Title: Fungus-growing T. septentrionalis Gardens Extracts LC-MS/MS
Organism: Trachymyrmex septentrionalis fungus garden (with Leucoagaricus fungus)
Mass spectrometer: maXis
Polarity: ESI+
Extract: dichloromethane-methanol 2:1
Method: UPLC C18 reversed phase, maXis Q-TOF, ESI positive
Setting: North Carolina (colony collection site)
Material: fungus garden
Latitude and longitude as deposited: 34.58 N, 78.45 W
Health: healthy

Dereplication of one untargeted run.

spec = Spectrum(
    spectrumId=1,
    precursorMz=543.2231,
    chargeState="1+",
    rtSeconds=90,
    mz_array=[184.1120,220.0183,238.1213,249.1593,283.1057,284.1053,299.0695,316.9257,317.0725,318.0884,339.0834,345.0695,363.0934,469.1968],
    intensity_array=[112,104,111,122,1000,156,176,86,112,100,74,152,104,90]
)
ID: The ion is C28H32N4NaO6+. Another ion of the same compound would help confirm this. Confidence 0.95.

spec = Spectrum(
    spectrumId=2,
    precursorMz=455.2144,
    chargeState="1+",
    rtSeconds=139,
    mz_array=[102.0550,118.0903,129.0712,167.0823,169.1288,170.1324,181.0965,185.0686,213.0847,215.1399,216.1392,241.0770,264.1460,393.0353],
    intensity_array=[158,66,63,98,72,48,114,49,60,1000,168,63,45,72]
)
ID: C20H31N4O8+; most likely C20H30N4O8 as [M+H]+. No structure assigned. Likely class: Polypeptides. Confidence 0.94.
Possible structures for C20H30N4O8 [M+H]+ (probability): CC(C)C(NC(=O)C1CCCN1C(=O)C(CCC(=O)O)NC(=O)C1CCC(=O)N1)C(=O)O (in silico), p=22%; something else, p=78%

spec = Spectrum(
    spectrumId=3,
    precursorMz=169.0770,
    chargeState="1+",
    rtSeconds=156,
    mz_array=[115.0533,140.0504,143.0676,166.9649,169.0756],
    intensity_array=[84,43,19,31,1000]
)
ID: C11H9N2+; most likely C11H8N2 as [M+H]+. No structure assigned. Confidence 0.95.
Possible structures for C11H8N2 [M+H]+ (probability): Norharman, c1ccc2c(c1)[nH]c1cnccc12, p=30%; Carboline, c1ccc2c(c1)[nH]c1ncccc12, p=6%; something else, p=64%

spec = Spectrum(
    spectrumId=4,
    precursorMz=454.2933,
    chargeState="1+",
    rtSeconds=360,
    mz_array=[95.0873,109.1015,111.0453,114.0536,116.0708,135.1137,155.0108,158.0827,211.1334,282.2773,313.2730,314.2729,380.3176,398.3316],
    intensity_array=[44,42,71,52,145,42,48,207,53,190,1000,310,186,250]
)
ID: lysophosphatidylethanolamine; LPE 16:0; C21H44NO7P; [M+H]+.

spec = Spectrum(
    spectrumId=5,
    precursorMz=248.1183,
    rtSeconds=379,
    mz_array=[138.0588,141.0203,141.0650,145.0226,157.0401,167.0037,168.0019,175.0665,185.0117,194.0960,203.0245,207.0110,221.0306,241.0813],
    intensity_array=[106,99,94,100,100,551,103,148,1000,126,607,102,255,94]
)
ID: Unknown.

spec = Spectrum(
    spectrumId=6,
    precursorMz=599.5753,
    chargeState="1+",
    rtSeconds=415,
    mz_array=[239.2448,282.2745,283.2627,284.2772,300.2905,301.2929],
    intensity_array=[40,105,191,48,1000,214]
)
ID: The ion is C36H75N2O4+. Confidence 1.00.

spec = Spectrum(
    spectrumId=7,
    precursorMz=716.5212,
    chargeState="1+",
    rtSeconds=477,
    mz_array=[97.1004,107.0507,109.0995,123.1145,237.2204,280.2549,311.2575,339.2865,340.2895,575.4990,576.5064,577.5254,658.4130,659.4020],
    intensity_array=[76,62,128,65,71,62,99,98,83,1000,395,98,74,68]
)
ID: [M+H]+ of PE 34:2, C39H74NO8P (rule-based lipid annotation).

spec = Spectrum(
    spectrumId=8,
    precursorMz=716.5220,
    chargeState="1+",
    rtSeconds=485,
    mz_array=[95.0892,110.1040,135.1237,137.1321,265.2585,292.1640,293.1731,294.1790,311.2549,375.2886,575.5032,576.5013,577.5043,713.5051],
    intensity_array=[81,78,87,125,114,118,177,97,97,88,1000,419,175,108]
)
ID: [M+H]+ of PE 34:2, C39H74NO8P (rule-based lipid annotation).

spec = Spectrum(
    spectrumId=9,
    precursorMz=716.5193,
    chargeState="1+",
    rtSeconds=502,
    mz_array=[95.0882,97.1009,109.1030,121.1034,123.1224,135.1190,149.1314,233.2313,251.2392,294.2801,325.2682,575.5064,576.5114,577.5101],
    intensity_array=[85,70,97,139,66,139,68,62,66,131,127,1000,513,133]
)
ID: [M+H]+ of PE 34:2, C39H74NO8P (rule-based lipid annotation).

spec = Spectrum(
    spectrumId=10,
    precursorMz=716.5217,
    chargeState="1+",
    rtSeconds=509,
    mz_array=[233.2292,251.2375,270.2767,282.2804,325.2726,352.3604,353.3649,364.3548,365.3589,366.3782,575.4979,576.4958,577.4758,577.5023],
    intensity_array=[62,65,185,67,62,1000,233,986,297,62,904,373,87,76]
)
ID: Fragments are those of a phosphatidylethanolamine. Mass fits PE 34:2, C39H74NO8P, as [M+H]+.
